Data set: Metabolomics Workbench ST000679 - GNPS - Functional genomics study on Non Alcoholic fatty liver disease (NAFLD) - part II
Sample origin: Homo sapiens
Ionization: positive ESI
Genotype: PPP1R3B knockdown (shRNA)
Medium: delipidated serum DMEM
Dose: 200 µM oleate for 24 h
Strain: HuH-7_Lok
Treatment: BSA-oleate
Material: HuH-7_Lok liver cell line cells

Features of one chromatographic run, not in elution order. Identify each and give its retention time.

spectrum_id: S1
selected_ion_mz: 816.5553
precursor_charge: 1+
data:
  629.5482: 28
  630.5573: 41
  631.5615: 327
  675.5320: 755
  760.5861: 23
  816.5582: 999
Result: phosphatidylethanolamine; PE 42:8; C47H78NO8P; [M+H]+. RT = 395 s

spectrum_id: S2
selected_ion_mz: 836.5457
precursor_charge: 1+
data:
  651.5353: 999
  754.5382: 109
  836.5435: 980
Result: Fragments are those of a phosphatidylserine. Mass fits PS 40:6, C46H78NO10P, as [M+H]+. Only the total of carbons and double bonds is known. RT = 363 s.
Fragment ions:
  754.5382 C42H77NO8P+ (loss of C4H2O2)
  836.5435 C46H79NO10P+ precursor

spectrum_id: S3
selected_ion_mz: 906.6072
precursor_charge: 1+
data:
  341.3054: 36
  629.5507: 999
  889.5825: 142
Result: PI 38:3, C47H85O13P, [M+NH4]+; phosphatidylinositol by its class-specific fragments. RT = 378 s.
Fragment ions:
  629.5507 C41H73O4+
  889.5825 C47H86O13P+ (loss of NH3)

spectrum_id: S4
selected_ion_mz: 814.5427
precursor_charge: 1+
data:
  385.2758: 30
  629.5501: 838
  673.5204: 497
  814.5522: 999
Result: Level 3: PE 42:9 | C47H76NO8P | [M+H]+. RT = 378 s.
Fragment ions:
  629.5501 C41H73O4+ (loss of C6H4NO4P)
  673.5204 C45H69O4+ (loss of C2H8NO4P)

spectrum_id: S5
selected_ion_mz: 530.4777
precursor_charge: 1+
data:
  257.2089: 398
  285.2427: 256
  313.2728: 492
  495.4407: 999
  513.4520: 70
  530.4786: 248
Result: Fragments are those of a diacylglycerol. Mass fits DG 28:0, C31H60O5, as [M+NH4]+. RT = 407 s.
Fragment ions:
  285.2427 C17H33O3+
  313.2728 C19H37O3+
  495.4407 C31H59O4+ (loss of H2O + NH3)
  513.4520 C31H61O5+ (loss of NH3)
  530.4786 C31H64NO5+ precursor

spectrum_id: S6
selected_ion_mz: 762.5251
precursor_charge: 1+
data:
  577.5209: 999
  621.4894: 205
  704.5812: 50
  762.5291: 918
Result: Lipid: PS 34:1 (C40H76NO10P, [M+H]+). RT = 356 s.
Fragment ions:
  577.5209 C37H69O4+ (loss of C3H8NO6P)
  762.5291 C40H77NO10P+ precursor

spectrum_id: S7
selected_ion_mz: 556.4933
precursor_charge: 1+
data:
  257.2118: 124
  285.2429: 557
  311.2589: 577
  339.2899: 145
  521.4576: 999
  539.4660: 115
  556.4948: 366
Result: Fragments are those of a diacylglycerol. Mass fits DG 14:0_16:1, C33H62O5, as [M+NH4]+. Chain lengths come from the fragments; sn-positions and double-bond positions are open. RT = 409 s.
Fragment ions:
  257.2118 C15H29O3+
  285.2429 C17H33O3+
  311.2589 C19H35O3+
  339.2899 C21H39O3+
  521.4576 C33H61O4+ (loss of H2O + NH3)
  539.4660 C33H63O5+ (loss of NH3)
  556.4948 C33H66NO5+ precursor

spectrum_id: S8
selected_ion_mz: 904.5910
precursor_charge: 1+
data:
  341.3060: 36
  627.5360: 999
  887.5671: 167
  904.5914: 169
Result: Ion C47H87NO13P+, likely [M+NH4]+ of C47H83O13P; structure open. Likely class: Glycerophospholipids. RT = 358 s.
Fragment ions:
  627.5360 C41H71O4+
  887.5671 C47H84O13P+ (loss of NH3)
  904.5914 C47H87NO13P+ precursor

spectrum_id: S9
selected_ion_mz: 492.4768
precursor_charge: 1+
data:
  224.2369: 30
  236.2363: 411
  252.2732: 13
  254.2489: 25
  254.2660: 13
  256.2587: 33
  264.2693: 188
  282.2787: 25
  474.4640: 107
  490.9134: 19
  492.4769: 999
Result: Ion formula C32H62NO2+; adduct and structure open. Likely class: Sphingolipids. RT = 373 s.
Fragment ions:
  224.2369 C15H30N+
  236.2363 C16H30N+
  254.2489 C16H32NO+
  264.2693 C18H34N+
  282.2787 C18H36NO+
  492.4769 C32H62NO2+ precursor

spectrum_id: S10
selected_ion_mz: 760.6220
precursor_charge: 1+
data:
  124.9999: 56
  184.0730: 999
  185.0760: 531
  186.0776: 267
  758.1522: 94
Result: ether phosphatidylcholine; PC O-35:1; C43H86NO7P; [M+H]+. RT = 370 s.
Fragment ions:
  124.9999 C2H6O4P+
  184.0730 C5H15NO4P+

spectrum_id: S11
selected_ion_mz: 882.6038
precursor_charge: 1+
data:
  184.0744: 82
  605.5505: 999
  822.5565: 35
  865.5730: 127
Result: [M+NH4]+ of PI 36:1, C45H85O13P (rule-based lipid annotation). RT = 385 s.
Fragment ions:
  605.5505 C39H73O4+
